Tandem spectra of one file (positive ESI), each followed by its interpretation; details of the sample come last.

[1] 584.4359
57.0703	46	C4H9+
59.0496	11	C3H7O+
69.0702	5	C5H9+
71.0858	60	C5H11+
73.0651	7	C4H9O+
83.0856	4
85.1013	35	C6H13+
86.1046	3
87.0441	22	C4H7O2+
89.0597	78	C4H9O2+
99.1170	3
103.0391	100	C4H7O3+
103.0753	13	C5H11O2+
111.1169	4	C8H15+
113.1326	4	C8H17+
117.0911	7	C6H13O2+
125.1329	3
131.0705	12	C6H11O3+
133.0862	59	C6H13O3+
134.0895	4
147.0655	11	C6H11O4+
147.1017	6	C7H15O3+
163.0965	3
175.0966	4	C8H15O4+
177.1124	14	C8H17O4+
191.0917	4
279.1440	4
385.2066	5	C16H33O10+
Which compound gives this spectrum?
Likely formula C29H58O10 ([M+NH4]+, ion C29H62NO10+). Class: Carboxylic acids and derivatives. Retention time: 6.1 min.
Candidates for C29H58O10 [M+NH4]+, with the chance of each: CCCCCCCCCCCCCOCCOCCOCCOCCOCCOCCOCCOCC(=O)O: 0.50 | something else: 0.50

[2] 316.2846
55.0547	16	C4H7+
57.0703	74	C4H9+
67.0546	28	C5H7+
69.0702	47	C5H9+
71.0858	69	C5H11+
81.0700	73	C6H9+
83.0857	57	C6H11+
95.0856	41	C7H11+
97.1013	64	C7H13+
107.0856	24	C8H11+
109.1013	35	C8H13+
111.1170	32	C8H15+
119.0858	14	C9H11+
121.1014	14	C9H13+
123.1170	40	C9H15+
125.1327	12	C9H17+
133.1015	20	C10H13+
141.1277	62	C9H17O+
147.1171	13	C11H15+
149.1326	10	C11H17+
161.1325	13	C12H17+
163.1481	11	C12H19+
245.2264	36	C18H29+ (loss of H9NO3)
253.2526	17	C17H33O+ (loss of CH5NO2)
263.2370	36	C18H31O+ (loss of 2 H2O + NH3)
281.2475	19	C18H33O2+ (loss of H2O + NH3)
299.2581	100	C18H35O3+ (loss of NH3)
300.2616	23
Best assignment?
Composition C18H38NO3+; not identified further. Class: Fatty Acyls. Retention time: 6.1 min.

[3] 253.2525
55.0547	13	C4H7+
57.0704	100	C4H9+
58.0737	5
67.0546	32	C5H7+
69.0702	20	C5H9+
71.0495	4
71.0858	95	C5H11+
72.0892	6
73.0651	9	C4H9O+
81.0700	79	C6H9+
82.0734	5
83.0857	27	C6H11+
87.0441	20
91.8888	7
95.0856	40	C7H11+
97.1013	22	C7H13+
109.1013	40	C8H13+
111.1171	11	C8H15+
123.1170	41	C9H15+
124.1205	6
125.1329	4
137.1329	8	C10H17+
141.1277	64	C9H17O+
142.1311	7
151.1485	6	C11H19+
169.1589	4	C11H21O+ (loss of C6H12)
235.2422	10	C17H31+ (loss of H2O)
253.2527	44	precursor
Identity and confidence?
Composition C17H33O+; not identified further. Class: Fatty Acyls. Co-elutes with scan 2, which gives this ion as a fragment: possibly formed in the source. Retention time: 6.1 min.

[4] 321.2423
57.0703	3	C4H9+
67.0546	3	C5H7+
69.0702	5	C5H9+
71.0858	3	C5H11+
81.0700	5	C6H9+
83.0856	5	C6H11+
93.0699	4	C7H9+
95.0855	6	C7H11+
107.0856	5	C8H11+
109.0650	3	C7H9O+
109.1013	5	C8H13+
119.0858	2	C9H11+
121.1015	4	C9H13+
123.0806	3	C8H11O+
123.1171	2	C9H15+
133.1015	3	C10H13+
135.1172	2	C10H15+
137.0965	2	C9H13O+
147.1169	3	C11H15+
149.0965	2	C10H13O+
149.1327	3	C11H17+
151.1119	39	C10H15O+
152.1153	5
179.1432	4	C12H19O+
184.8891	2
261.2214	3
303.2318	5	C20H31O2+ (loss of H2O)
321.2424	100	precursor
Identity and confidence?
Level 3: related to FA 18:3;O, with +C2H2 (+26.0157 Da). 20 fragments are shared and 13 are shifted. Formula C20H32O3, [M+H]+. The formula is firmer than the structure. Retention time: 6.3 min.

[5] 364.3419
57.0704	94	C4H9+
58.0737	6
59.0496	5	C3H7O+
69.0702	4
71.0858	100	C5H11+
72.0892	5
83.0856	3
85.1013	67	C6H13+
86.1046	6
87.0441	20	C4H7O2+
89.0597	89
90.0631	4
90.9766	3
91.8881	3
99.1168	4
103.0390	29	C4H7O3+
103.0753	9	C5H11O2+
107.0704	11	C4H11O3+
119.0705	15	C5H11O3+
127.1485	3
133.0862	24
134.0898	3
147.0654	9
151.0966	98	C6H15O4+
152.1001	6
165.0759	8
347.3154	21	C20H43O4+ (loss of NH3)
348.3183	7
Identity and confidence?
Likely formula C20H42O4 ([M+NH4]+, ion C20H46NO4+). Class: Organooxygen compounds. Retention time: 6.3 min.
Candidates for C20H42O4 [M+NH4]+, with the chance of each: 2-[2-(2-tetradecoxyethoxy)ethoxy]ethanol, CCCCCCCCCCCCCCOCCOCCOCCO: 0.44 | something else: 0.56

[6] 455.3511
57.0704	6	C4H9+
81.0700	7	C6H9+
85.0285	11	C4H5O2+
89.0597	17
95.0855	8	C7H11+
105.0700	5	C8H9+
107.0856	5	C8H11+
109.1013	7	C8H13+
119.0858	7	C9H11+
133.0862	8
133.1014	10	C10H13+
135.1172	10	C10H15+
163.1480	5	C12H19+
175.1119	6	C12H15O+
189.1640	34	C14H21+
190.1676	5
207.1746	100	C14H23O+
208.1779	16
215.1427	14	C15H19O+
229.1587	71	C16H21O+
230.1621	12
231.1749	5	C16H23O+
233.1537	34	C15H21O2+
234.1569	6
247.1694	26	C16H23O2+
437.3417	19	C30H45O2+ (loss of H2O)
438.3441	8
455.3527	43	precursor
What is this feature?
Composition C30H47O3+; not identified further. Class: Prenol lipids. Retention time: 6.3 min.

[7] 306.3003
57.0704	34	C4H9+
71.0858	31	C5H11+
80.0497	11
81.0700	2
85.1013	19	C6H13+
89.0598	70
90.0631	3
90.9767	15
95.0856	2
99.1168	2
107.0704	100	C4H11O3+
108.0738	4
289.2737	4
Identity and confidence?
Likely formula C17H36O3 ([M+NH4]+, ion C17H40NO3+). Class: Organooxygen compounds. Retention time: 6.4 min.
Candidates for C17H36O3 [M+NH4]+, with the chance of each: 2-(2-tridecoxyethoxy)ethanol, CCCCCCCCCCCCCOCCOCCO: 0.16 | something else: 0.84

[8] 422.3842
55.0547	8	C4H7+
57.0704	100	C4H9+
59.0495	8	C3H7O+
69.0702	8	C5H9+
71.0858	89	C5H11+
81.0700	11	C6H9+
83.0857	11	C6H11+
85.1012	64	C6H13+
87.0442	18	C4H7O2+
89.0598	92
91.8895	9
95.0856	12	C7H11+
103.0390	16	C4H7O3+
109.1014	19	C8H13+
113.0963	7	C7H13O+
121.1016	8	C9H13+
125.0967	7	C8H13O+
127.1117	9	C8H15O+
133.0863	38
135.1173	7	C10H15+
149.0234	38
149.1325	11	C11H17+
167.0344	9
173.1322	7	C13H17+
180.9899	25
195.1234	36	C8H19O5+
215.1792	7	C16H23+
405.3577	25	C23H49O5+ (loss of NH3)
What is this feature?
Likely formula C23H48O5 ([M+NH4]+, ion C23H52NO5+). Retention time: 6.5 min.
Candidates for C23H48O5 [M+NH4]+, with the chance of each: 2-[2-[2-(2-pentadecoxyethoxy)ethoxy]ethoxy]ethanol, CCCCCCCCCCCCCCCOCCOCCOCCOCCO: 0.30 | something else: 0.70

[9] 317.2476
67.0546	19	C5H7+
69.0702	9	C5H9+
79.0543	10	C6H7+
81.0700	34	C6H9+
91.0543	11	C7H7+
93.0699	13	C7H9+
95.0856	29	C7H11+
101.0598	12
105.0701	10	C8H9+
107.0856	19	C8H11+
109.1013	20	C8H13+
119.0857	21	C9H11+
121.1014	30	C9H13+
123.1171	13	C9H15+
131.0860	10	C10H11+
133.1014	21	C10H13+
135.1171	20	C10H15+
145.1014	9	C11H13+
147.1171	20	C11H15+
149.1328	14	C11H17+
161.1326	22	C12H17+
175.1485	15	C13H19+
187.1483	9	C14H19+
189.1642	8	C14H21+
203.1797	8	C15H23+
221.1534	8	C14H21O2+ (loss of C7H12)
235.1693	9	C15H23O2+ (loss of C6H10)
317.2476	100	precursor
What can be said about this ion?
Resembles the [M+H]+ spectrum of FA 22:5 (m/z 331.2632); the precursor differs by -CH2. (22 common, 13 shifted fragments) Likely C21H32O2, observed as [M+H]+. Probably one CH2 fewer (demethylated form or lower homolog); the site is not known. Treat the relationship as a lead only. Retention time: 6.5 min.

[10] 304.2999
57.0704	4	C4H9+
67.0546	12	C5H7+
69.0702	6	C5H9+
71.0857	3	C5H11+
79.0544	9	C6H7+
80.0496	22	C5H6N+
81.0700	19	C6H9+
83.0856	3	C6H11+
93.0699	18	C7H9+
95.0855	18	C7H11+
97.1011	3	C7H13+
105.0700	4	C8H9+
107.0856	16	C8H11+
109.1014	15	C8H13+
117.0703	3	C9H9+
119.0859	4	C9H11+
121.1014	29	C9H13+
123.1169	4	C9H15+
131.0860	4	C10H11+
133.1016	3	C10H13+
135.1171	20	C10H15+
147.1170	5	C11H15+
149.1326	14	C11H17+
163.1481	17	C12H19+
173.1328	3
177.1639	5	C13H21+
223.1693	3
304.2998	100	precursor
Best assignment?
Composition C21H38N+; not identified further. Retention time: 6.5 min.

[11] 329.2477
67.0546	24	C5H7+
79.0545	12	C6H7+
81.0701	31	C6H9+
91.0542	20	C7H7+
93.0700	31	C7H9+
95.0856	25	C7H11+
105.0700	20	C8H9+
107.0857	23	C8H11+
109.1014	19	C8H13+
117.0701	15	C9H9+
119.0858	26	C9H11+
121.1014	27	C9H13+
123.1171	11	C9H15+
131.0859	25	C10H11+
133.1015	30	C10H13+
135.1171	21	C10H15+
145.1015	22	C11H13+
147.1171	22	C11H15+
149.1327	13	C11H17+
159.1169	17	C12H15+
161.1325	23	C12H17+
163.1482	13	C12H19+
173.1328	16	C13H17+
175.1484	18	C13H19+
201.1643	12	C15H21+
215.1795	13	C16H23+
311.2372	13	C22H31O+ (loss of H2O)
329.2477	100	precursor
What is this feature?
Composition C22H33O2+; not identified further. Class: Fatty Acyls. Retention time: 6.5 min.

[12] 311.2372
57.0703	9	C4H9+
67.0546	9	C5H7+
69.0702	13	C5H9+
71.0859	9	C5H11+
81.0701	12	C6H9+
83.0856	15	C6H11+
91.0543	7	C7H7+
93.0699	7	C7H9+
95.0855	20	C7H11+
97.1012	7	C7H13+
107.0857	16	C8H11+
109.1014	17	C8H13+
121.1015	9	C9H13+
123.1170	12	C9H15+
131.0856	7	C10H11+
133.1015	7	C10H13+
135.1172	11	C10H15+
169.1013	12	C13H13+
171.1171	10	C13H15+
211.1488	7	C16H19+
213.1644	7	C16H21+ (loss of C6H10O)
223.1484	9	C17H19+ (loss of C5H12O)
225.1638	7	C17H21+ (loss of C5H10O)
251.1798	9	C19H23+ (loss of C3H8O)
267.2113	11	C20H27+ (loss of C2H4O)
293.2264	55	C22H29+ (loss of H2O)
294.2298	13
311.2370	100	precursor
Annotation?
Composition C22H31O+; not identified further. Retention time: 6.6 min.

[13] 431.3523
55.0548	5	C4H7+
57.0704	8	C4H9+
69.0703	17	C5H9+
71.0859	5	C5H11+
81.0701	13	C6H9+
83.0857	15	C6H11+
89.0598	19
90.9767	9
95.0858	14	C7H11+
97.1014	13	C7H13+
107.0858	5	C8H11+
109.1013	8	C8H13+
119.0858	20	C9H11+
123.1171	8	C9H15+
133.0864	14
135.0808	12	C9H11O+
149.0965	12	C10H13O+
151.0756	100	C9H11O2+
152.0790	14
163.1118	5	C11H15O+
165.0913	33	C10H13O2+
175.1119	5	C12H15O+
177.0914	35	C11H13O2+
178.0946	5
189.0913	6	C12H13O2+
191.1070	39	C12H15O2+
205.1228	23	C13H17O2+
413.3413	6	C28H45O2+ (loss of H2O)
What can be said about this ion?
Composition C28H47O3+; not identified further. Retention time: 6.7 min.

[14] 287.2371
71.0859	6	C5H11+
81.0701	14	C6H9+
83.0858	7	C6H11+
95.0856	15	C7H11+
107.0857	10	C8H11+
109.1015	13	C8H13+
119.0856	9	C9H11+
121.1015	19	C9H13+
131.0860	15	C10H11+
133.1015	19	C10H13+
135.1169	9	C10H15+
145.1016	15	C11H13+
147.1170	11	C11H15+
159.1169	13	C12H15+
161.1326	6	C12H17+
171.1170	9	C13H15+
173.1325	18	C13H17+
175.1487	9	C13H19+
177.1640	6	C13H21+
185.1329	12	C14H17+
187.1486	18	C14H19+
189.1632	8	C14H21+ (loss of C6H10O)
199.1490	13	C15H19+ (loss of C5H12O)
201.1638	6	C15H21+ (loss of C5H10O)
203.1799	30	C15H23+ (loss of C5H8O)
269.2266	100	C20H29+ (loss of H2O)
270.2297	29
287.2371	86	precursor
Identity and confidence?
Composition C20H31O+; not identified further. Retention time: 6.7 min.

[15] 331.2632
67.0546	36	C5H7+
69.0702	12	C5H9+
79.0544	19	C6H7+
81.0700	54	C6H9+
83.0856	11	C6H11+
91.0542	25	C7H7+
93.0699	33	C7H9+
95.0855	54	C7H11+
105.0700	31	C8H9+
107.0856	27	C8H11+
109.1013	36	C8H13+
119.0857	38	C9H11+
121.1014	44	C9H13+
123.1170	17	C9H15+
131.0858	14	C10H11+
133.1015	42	C10H13+
135.1171	34	C10H15+
145.1015	14	C11H13+
147.1171	31	C11H15+
149.0598	23	C9H9O2+
149.1326	18	C11H17+
159.1168	12	C12H15+
161.1325	33	C12H17+
173.1328	11	C13H17+
175.1483	27	C13H19+
189.1642	14	C14H21+
203.1797	14	C15H23+
331.2631	100	precursor
Best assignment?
Composition C22H35O2+; not identified further. Class: Fatty Acyls. Retention time: 6.7 min.

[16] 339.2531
57.0703	8	C4H9+
67.0546	8	C5H7+
69.0702	11	C5H9+
71.0495	10	C4H7O+
81.0701	11	C6H9+
83.0857	10	C6H11+
93.0700	6	C7H9+
95.0856	19	C7H11+
97.1013	5	C7H13+
109.1012	12	C8H13+
121.1015	7	C9H13+
123.1172	6	C9H15+
125.0966	7	C8H13O+
133.1015	9	C10H13+
135.1173	9	C10H15+
137.0965	6	C9H13O+
147.1171	8	C11H15+
149.1329	7	C11H17+
151.1119	47	C10H15O+
161.1323	6	C12H17+
251.2014	14	C16H27O2+ (loss of C4H8O2)
265.2527	11	C18H33O+ (loss of C2H2O3)
275.2373	18	C19H31O+ (loss of CH2O2 + H2O)
293.2476	9	C19H33O2+ (loss of CH2O2)
303.2318	42	C20H31O2+ (loss of 2 H2O)
304.2357	14
321.2425	100	C20H33O3+ (loss of H2O)
322.2459	34
Annotation?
Composition C20H35O4+; not identified further. Retention time: 6.7 min.

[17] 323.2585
55.0547	8	C4H7+
57.0704	5	C4H9+
67.0547	6	C5H7+
69.0702	14	C5H9+
71.0857	4	C5H11+
81.0700	14	C6H9+
83.0856	12	C6H11+
93.0699	9	C7H9+
95.0855	15	C7H11+
97.0649	5	C6H9O+
97.1012	12	C7H13+
105.0699	4	C8H9+
107.0857	10	C8H11+
109.1015	12	C8H13+
111.1169	4	C8H15+
121.1014	11	C9H13+
123.0806	7	C8H11O+
123.1171	6	C9H15+
135.1172	6	C10H15+
139.1121	7	C9H15O+
147.1174	4	C11H15+
149.1326	8	C11H17+
151.1119	19	C10H15O+
152.1151	4
161.1324	5	C12H17+
305.2474	18	C20H33O2+ (loss of H2O)
306.2506	4
323.2582	100	precursor
Which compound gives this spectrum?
Level 3: related to FA 18:2;O, with +C2H2 (+26.0157 Da). (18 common, 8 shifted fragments) Ion C20H35O3+, neutral C20H34O3. The formula is firmer than the structure. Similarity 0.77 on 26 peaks. Retention time: 6.8 min.

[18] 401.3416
57.0704	4	C4H9+
69.0703	2
71.0861	4
81.0702	5	C6H9+
83.0858	5	C6H11+
97.1015	4	C7H13+
109.0653	3
109.1016	3
111.1172	5	C8H15+
127.1125	3
128.9539	4
129.0188	3
137.0601	100	C8H9O2+
138.0637	6
151.0757	4	C9H11O2+
155.1015	2
163.0753	12	C10H11O2+
177.0914	18	C11H13O2+
178.0948	4
184.8896	3
191.1066	10	C12H15O2+
204.1409	2
248.2003	3
264.2977	3
327.2281	4
395.1963	2
399.4702	2
401.3378	4	precursor
What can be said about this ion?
Composition C27H45O2+; not identified further. Retention time: 6.9 min.
Candidates for C27H44O2 [M+H]+, with the chance of each: CC(=CCCC1(C)CCc2cc(O)cc(C)c2O1)CCCC(C)CCCC(C)C: 0.30 | something else: 0.70

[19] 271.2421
67.0546	10	C5H7+
81.0700	25	C6H9+
83.0857	9	C6H11+
91.8877	9
95.0855	34	C7H11+
105.0700	10	C8H9+
107.0858	24	C8H11+
109.1015	25	C8H13+
111.0443	14
119.0858	11	C9H11+
121.1014	27	C9H13+
123.1172	13	C9H15+
124.0873	10
135.1172	12	C10H15+
145.1017	14	C11H13+
147.1172	13	C11H15+
149.1328	16	C11H17+
159.1169	13	C12H15+
161.1322	14	C12H17+
163.1480	20	C12H19+
175.1485	16	C13H19+ (loss of C7H12)
187.1487	13	C14H19+ (loss of C6H12)
189.1640	10	C14H21+ (loss of C6H10)
201.1644	15	C15H21+ (loss of C5H10)
215.1796	26	C16H23+ (loss of C4H8)
229.1948	11	C17H25+ (loss of C3H6)
230.1404	21
271.2422	100	precursor
Identity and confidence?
Composition C20H31+; not identified further. Retention time: 7.0 min.

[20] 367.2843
69.0701	7	C5H9+
71.0859	12	C5H11+
79.0544	4	C6H7+
81.0701	7	C6H9+
83.0857	6	C6H11+
91.8890	5
95.0857	11	C7H11+
99.0805	9	C6H11O+
107.0858	5	C8H11+
109.1014	7	C8H13+
119.0858	5	C9H11+
121.1013	7	C9H13+
123.0806	11	C8H11O+
133.1015	9	C10H13+
147.1172	5	C11H15+
151.1119	14	C10H15O+
153.1276	6	C10H17O+
161.1325	9	C12H17+
179.1434	31	C12H19O+
251.2008	8	C16H27O2+
293.2114	12	C18H29O3+ (loss of C4H10O)
293.2842	5	C20H37O+ (loss of C2H2O3)
303.2684	15	C21H35O+ (loss of CH2O2 + H2O)
321.2799	4	C21H37O2+ (loss of CH2O2)
331.2632	42	C22H35O2+ (loss of 2 H2O)
332.2668	12
349.2739	100	C22H37O3+ (loss of H2O)
350.2771	30
What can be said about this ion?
Likely formula C22H38O4 ([M+H]+, ion C22H39O4+). Retention time: 7.2 min.

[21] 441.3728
57.0704	3
69.0702	5	C5H9+
81.0700	7	C6H9+
83.0858	3	C6H11+
93.0698	2	C7H9+
95.0856	12	C7H11+
107.0857	5	C8H11+
109.1014	9	C8H13+
119.0860	3	C9H11+
121.1015	6	C9H13+
123.1171	7	C9H15+
133.1016	3	C10H13+
135.0808	2	C9H11O+
135.1172	7	C10H15+
137.1328	5	C10H17+
147.1170	5	C11H15+
149.0963	5	C10H13O+
149.1328	5	C11H17+
163.1477	3	C12H19+
165.0913	5
175.1484	4	C13H19+
187.1486	3	C14H19+
189.1640	3	C14H21+
191.1799	2	C14H23+
233.1905	5	C16H25O+
235.1691	4	C15H23O2+
287.2371	4	C20H31O+
441.3730	100	precursor
What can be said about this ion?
[M+H]+, C30H48O2, CC1C(C)CCC2(C)CCC3(C)C(=CC(=O)C4C5(C)CCC(O)C(C)(C)C5CCC43C)C12, 11-oxo-alpha-amyrin [level 2]. (Prenol lipids). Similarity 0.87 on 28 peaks. Retention time: 7.4 min.

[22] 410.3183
69.0703	7	C5H9+
81.0700	28	C6H9+
93.0700	13	C7H9+
95.0856	18	C7H11+
107.0857	14	C8H11+
109.1014	18	C8H13+
119.0786	5
119.0859	8	C9H11+
121.1013	11	C9H13+
123.1171	14	C9H15+
135.1172	9	C10H15+
137.1330	5	C10H17+
149.1331	7	C11H17+
150.0676	18	C9H10O2+•
151.0756	100	C9H11O2+
152.0787	5
152.0840	7
160.0429	5
163.1487	5	C12H19+
164.0836	5
177.0911	8	C11H13O2+
189.0913	32	C12H13O2+
191.1071	31	C12H15O2+
203.1071	11	C13H15O2+
206.1302	8
231.1380	7	C15H19O2+
235.7451	5
410.3177	13	precursor
What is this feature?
Formula only (level 4): ion C28H42O2+; adduct uncertain. Retention time: 7.6 min.

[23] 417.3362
56.9723	6
57.0643	7
57.0704	16	C4H9+
58.0809	6
69.0701	10	C5H9+
71.0401	6
71.0858	49	C5H11+
82.9469	7
83.0858	9	C6H11+
85.1013	25	C6H13+
91.8885	9
97.1012	9	C7H13+
137.8490	8
149.0235	30	C8H5O3+
152.0471	13	C8H8O3+•
153.0547	100	C8H9O3+
193.0862	14	C11H13O3+
200.2202	7
207.1020	11	C12H15O3+
207.1238	8
300.7606	9
346.8329	9
369.6525	7
Which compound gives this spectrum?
Composition C27H45O3+; not identified further. Retention time: 8.1 min.

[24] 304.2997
57.0704	3	C4H9+
58.0655	1
71.0858	1	C5H11+
80.0497	22	C5H6N+
81.0529	2
85.1012	1
90.9766	2
91.0542	1
91.8878	1
91.8902	1
124.0872	1
182.0931	1
304.2999	100	precursor
What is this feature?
[M]+ of C21H38N: Cetylpyridinium, CCCCCCCCCCCCCCCC[n+]1ccccc1, or an isomer much like it. Retention time: 8.2 min.
Candidates for C21H38N [M]+, with the chance of each: Cetylpyridinium, CCCCCCCCCCCCCCCC[n+]1ccccc1: 0.48 | something else: 0.52

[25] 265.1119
62.0119	4
65.9261	3
73.0288	4
81.0450	10	C4H5N2+
89.0598	7
91.8895	4
100.0477	5
122.0715	100	C6H8N3+
123.0795	10
124.0873	10	C6H10N3+
131.0860	5	C10H11+
144.0480	28	C6H10NOS+
149.0824	35	C7H9N4+
163.1484	5
171.2075	5
265.1121	26	precursor
Annotation?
Composition C12H17N4OS+; not identified further. Class: Diazines. Retention time: 8.6 min.

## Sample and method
Organism: Homo sapiens
Acquired on: Q Exactive
Study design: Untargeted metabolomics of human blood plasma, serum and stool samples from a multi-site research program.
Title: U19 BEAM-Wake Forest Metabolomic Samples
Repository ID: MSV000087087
